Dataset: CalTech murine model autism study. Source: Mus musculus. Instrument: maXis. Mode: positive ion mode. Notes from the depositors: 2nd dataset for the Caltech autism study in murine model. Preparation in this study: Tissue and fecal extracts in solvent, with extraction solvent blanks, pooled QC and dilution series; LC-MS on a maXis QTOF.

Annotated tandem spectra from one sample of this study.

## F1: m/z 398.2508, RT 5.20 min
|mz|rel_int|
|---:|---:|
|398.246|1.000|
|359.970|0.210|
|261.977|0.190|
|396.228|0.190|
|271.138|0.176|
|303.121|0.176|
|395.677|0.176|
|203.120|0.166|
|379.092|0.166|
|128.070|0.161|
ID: Unknown.

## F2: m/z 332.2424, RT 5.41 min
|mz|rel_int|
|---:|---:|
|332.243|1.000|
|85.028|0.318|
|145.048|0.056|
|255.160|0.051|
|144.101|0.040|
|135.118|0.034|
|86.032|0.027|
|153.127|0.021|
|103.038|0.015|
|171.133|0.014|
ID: acylcarnitine; CAR 10:0;O; C17H33NO5; [M+H]+.
Peaks:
  85.028: C4H5O2+
  103.038: C4H7O3+
  144.101: C7H14NO2+
  145.048: C6H9O4+
  153.127: C10H17O+
  332.243: C17H34NO5+ precursor

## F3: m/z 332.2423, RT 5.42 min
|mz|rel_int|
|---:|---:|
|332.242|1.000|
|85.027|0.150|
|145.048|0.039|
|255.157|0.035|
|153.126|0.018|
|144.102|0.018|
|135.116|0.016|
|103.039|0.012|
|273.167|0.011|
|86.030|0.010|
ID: Lipid: CAR 10:0;O (C17H33NO5, [M+H]+).
Peaks:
  85.027: C4H5O2+
  103.039: C4H7O3+
  135.116: C10H15+
  144.102: C7H14NO2+
  145.048: C6H9O4+
  153.126: C10H17O+
  255.157: C14H23O4+
  273.167: C14H25O5+
  332.242: C17H34NO5+ precursor

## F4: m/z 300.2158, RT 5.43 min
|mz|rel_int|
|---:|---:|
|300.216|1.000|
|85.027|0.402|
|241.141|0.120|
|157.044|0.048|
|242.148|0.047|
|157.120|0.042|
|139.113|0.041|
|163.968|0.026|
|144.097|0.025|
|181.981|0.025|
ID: Ion formula C16H30NO4+; adduct and structure open. Class: Fatty Acyls. (p = 0.97).
Peaks:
  85.027: C4H5O2+
  157.120: C9H17O2+
  241.141: C13H21O4+
  300.216: C16H30NO4+ precursor

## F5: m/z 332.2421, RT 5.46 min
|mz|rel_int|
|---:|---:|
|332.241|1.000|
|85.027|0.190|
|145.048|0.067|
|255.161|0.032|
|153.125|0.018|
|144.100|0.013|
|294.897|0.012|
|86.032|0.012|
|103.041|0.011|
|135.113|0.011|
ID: Lipid: CAR 10:0;O (C17H33NO5, [M+H]+). The places of the oxygens and of any double bond are not determined.
Peaks:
  85.027: C4H5O2+
  144.100: C7H14NO2+
  145.048: C6H9O4+
  153.125: C10H17O+
  332.241: C17H34NO5+ precursor

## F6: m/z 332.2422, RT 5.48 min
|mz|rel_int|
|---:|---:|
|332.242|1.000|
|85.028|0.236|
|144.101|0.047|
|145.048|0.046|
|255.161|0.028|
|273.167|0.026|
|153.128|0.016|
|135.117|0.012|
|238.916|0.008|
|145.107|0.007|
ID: Level 3: CAR 10:0;O | C17H33NO5 | [M+H]+.
Peaks:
  85.028: C4H5O2+
  135.117: C10H15+
  144.101: C7H14NO2+
  145.048: C6H9O4+
  273.167: C14H25O5+
  332.242: C17H34NO5+ precursor

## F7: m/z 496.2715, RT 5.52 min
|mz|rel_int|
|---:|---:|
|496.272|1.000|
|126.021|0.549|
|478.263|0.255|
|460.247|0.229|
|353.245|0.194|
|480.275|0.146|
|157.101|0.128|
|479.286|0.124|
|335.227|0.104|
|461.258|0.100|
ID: Ion formula C26H42NO6S+; adduct and structure open. Class: Steroids and steroid derivatives. (p = 0.93).
Peaks:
  126.021: C2H8NO3S+
  157.101: C12H13+
  353.245: C24H33O2+
  460.247: C26H38NO4S+
  478.263: C26H40NO5S+
  496.272: C26H42NO6S+ precursor

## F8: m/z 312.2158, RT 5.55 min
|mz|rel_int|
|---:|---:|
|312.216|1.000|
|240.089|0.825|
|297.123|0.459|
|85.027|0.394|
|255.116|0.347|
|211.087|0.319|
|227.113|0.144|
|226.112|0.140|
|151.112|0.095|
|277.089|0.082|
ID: Level 3: CAR 10:2 | C17H29NO4 | [M+H]+.
Peaks:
  85.027: C4H5O2+
  151.112: C10H15O+
  312.216: C17H30NO4+ precursor

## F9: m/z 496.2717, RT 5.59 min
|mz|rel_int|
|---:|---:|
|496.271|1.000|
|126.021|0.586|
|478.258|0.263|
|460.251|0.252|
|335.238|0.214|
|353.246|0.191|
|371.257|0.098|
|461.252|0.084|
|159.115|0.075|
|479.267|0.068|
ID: Level 3: related to the [M+H-H2O]+ ion of taurohyocholic acid, CC(CCC(=O)NCCS(=O)(=O)O)C1CCC2C3C(O)C(O)C4CC(O)CCC4(C)C3CCC12C, with -H2 (-2.0157 Da). That gives C26H42NO6S+. Treat the relationship as a lead only.
Peaks:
  126.021: C2H8NO3S+
  159.115: C12H15+
  460.251: C26H38NO4S+
  478.258: C26H40NO5S+
  496.271: C26H42NO6S+ precursor

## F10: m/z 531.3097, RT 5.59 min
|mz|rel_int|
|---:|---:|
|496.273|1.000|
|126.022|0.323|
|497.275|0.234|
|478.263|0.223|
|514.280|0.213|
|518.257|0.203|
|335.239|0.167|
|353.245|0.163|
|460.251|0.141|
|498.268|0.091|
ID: Likely formula C26H43NO7S ([M+NH4]+, ion C26H47N2O7S+). Class: Steroids and steroid derivatives. (p = 0.91).
Structure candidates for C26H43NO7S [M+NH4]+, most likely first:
  CC(CCC(=O)NCCS(=O)(=O)O)C1CCC2C3C(=O)C(O)C4CC(O)CCC4(C)C3CCC12C (in silico) 13%
  7-oxo-taurodeoxycholate, CC(CCC(=O)NCCS(=O)(=O)O)C1CCC2C3C(=O)CC4CC(O)CCC4(C)C3CC(O)C12C 6%
  not listed 81%
Peaks:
  126.022: C2H8NO3S+
  460.251: C26H38NO4S+
  478.263: C26H40NO5S+
  496.273: C26H42NO6S+
  514.280: C26H44NO7S+

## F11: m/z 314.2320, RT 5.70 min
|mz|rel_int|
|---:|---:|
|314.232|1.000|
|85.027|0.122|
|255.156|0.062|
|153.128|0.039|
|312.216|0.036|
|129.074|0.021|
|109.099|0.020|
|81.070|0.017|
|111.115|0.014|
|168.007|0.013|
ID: acylcarnitine; CAR 10:1; C17H31NO4; [M+H]+.
Peaks:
  81.070: C6H9+
  85.027: C4H5O2+
  109.099: C8H13+
  111.115: C8H15+
  153.128: C10H17O+
  255.156: C14H23O4+
  314.232: C17H32NO4+ precursor

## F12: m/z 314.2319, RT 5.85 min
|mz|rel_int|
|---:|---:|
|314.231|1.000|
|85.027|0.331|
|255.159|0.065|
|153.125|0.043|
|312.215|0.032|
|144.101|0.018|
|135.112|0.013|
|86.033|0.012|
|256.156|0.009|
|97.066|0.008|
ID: [M+H]+ of CAR 10:1, C17H31NO4 (rule-based lipid annotation).
Peaks:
  85.027: C4H5O2+
  144.101: C7H14NO2+
  153.125: C10H17O+
  255.159: C14H23O4+
  314.231: C17H32NO4+ precursor
